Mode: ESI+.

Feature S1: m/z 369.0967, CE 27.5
strong (>30%): 103.0546 [C8H7+] 131.0492 [C9H7O+]
medium (5-30%): 81.0341 [C5H5O+] 107.0131 109.0287 [C6H5O2+] 149.0234 [C8H5O3+] 177.0182 [C9H5O4+] 195.0287 [C9H7O5+] 205.0132 265.0342 [C12H9O7+]
Assignment: Ion formula C20H17O7+; adduct and structure open.

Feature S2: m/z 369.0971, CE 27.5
strong (>30%): 103.0547 [C8H7+] 131.0493 [C9H7O+]
medium (5-30%): 107.0132 109.0288 [C6H5O2+] 149.0233 [C8H5O3+] 169.0496 [C8H9O4+] 177.0182 [C9H5O4+] 195.0289 [C9H7O5+] 205.0131 265.0344 [C12H9O7+]
Assignment: Ion formula C20H17O7+; adduct and structure open.

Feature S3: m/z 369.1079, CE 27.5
strong (>30%): 119.0494 [C8H7O+] 147.0440 [C9H7O2+] 175.0390 [C10H7O3+] 190.0134 207.0652 [C11H11O4+] 208.0240 [C9H6NO5+] 232.0241 [C11H6NO5+] 352.0814 [C19H14NO6+ loss of NH3]
medium (5-30%): 91.0547 [C7H7+] 351.0446
Assignment: Best ion formula, uncertain: C19H17N2O6+.

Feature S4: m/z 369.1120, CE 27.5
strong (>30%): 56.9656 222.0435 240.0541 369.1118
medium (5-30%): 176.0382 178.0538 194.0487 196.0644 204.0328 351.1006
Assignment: Unassigned.

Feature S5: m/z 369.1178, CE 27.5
strong (>30%): 119.0493 [C8H7O+] 147.0439 [C9H7O2+] 175.0389 [C10H7O3+] 207.0651 [C11H11O4+]
medium (5-30%): 69.0342 [C4H5O+] 91.0547 [C7H7+]
weak (<5%): 127.0390 [C6H7O3+] 157.0397
Assignment: Ion formula C17H21O9+; adduct and structure open.
Structure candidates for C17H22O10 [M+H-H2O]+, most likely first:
- COc1cc(C=CC(=O)OC2C(O)C(O)OC(CO)C2O)cc(OC)c1O, p=0.06
- Sinapoylhexoside, COc1cc(C=CC(=O)OC2OC(CO)C(O)C(O)C2O)cc(OC)c1O, p=0.05
- COc1cc(C=CC(=O)OCC2OC(O)C(O)C(O)C2O)cc(OC)c1O, p=0.04
- not listed, p=0.85

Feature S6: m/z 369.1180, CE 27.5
strong (>30%): 175.0390 [C10H7O3+] 207.0652 [C11H11O4+]
medium (5-30%): 69.0343 [C4H5O+] 91.0548 [C7H7+] 119.0494 [C8H7O+] 127.0392 [C6H7O3+] 147.0441 [C9H7O2+]
Assignment: Ion formula C17H21O9+; adduct and structure open.
Structure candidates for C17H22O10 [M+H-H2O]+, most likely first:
- COc1cc(C=CC(=O)OC2C(O)C(O)OC(CO)C2O)cc(OC)c1O, p=0.06
- Sinapoylhexoside, COc1cc(C=CC(=O)OC2OC(CO)C(O)C(O)C2O)cc(OC)c1O, p=0.05
- COc1cc(C=CC(=O)OCC2OC(O)C(O)C(O)C2O)cc(OC)c1O, p=0.04
- not listed, p=0.85

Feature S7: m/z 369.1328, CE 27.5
strong (>30%): 207.0650 [C11H11O4+] 337.1067 [C20H17O5+ loss of CH4O]
medium (5-30%): 91.0548 [C7H7+] 119.0493 [C8H7O+] 147.0439 [C9H7O2+] 175.0390 [C10H7O3+] 265.0858 [C17H13O3+] 291.1016 [C19H15O3+ loss of C2H6O3] 309.1121 [C19H17O4+ loss of C2H4O2] 369.1321 [C21H21O6+ precursor]
Assignment: Ion formula C21H21O6+; adduct and structure open.
Structure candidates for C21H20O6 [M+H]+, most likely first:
- COc1cc(C=CC(=O)CC(=O)C=Cc2ccc(O)cc2)cc(OC)c1O, p=0.23
- not listed, p=0.77

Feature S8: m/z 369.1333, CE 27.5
strong (>30%): 337.1067 [C20H17O5+ loss of CH4O]
medium (5-30%): 219.0804 [C16H11O+] 235.0752 [C16H11O2+] 247.0755 [C17H11O2+] 265.0858 [C17H13O3+] 291.1012 [C19H15O3+ loss of C2H6O3] 309.1117 [C19H17O4+ loss of C2H4O2] 319.0965 [C20H15O4+ loss of CH6O2] 338.1122 369.1327 [C21H21O6+ precursor]
Assignment: Ion formula C21H21O6+; adduct and structure open.

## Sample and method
Study organism: Scutellaria barbata
Acquired on: Q Exactive
Project: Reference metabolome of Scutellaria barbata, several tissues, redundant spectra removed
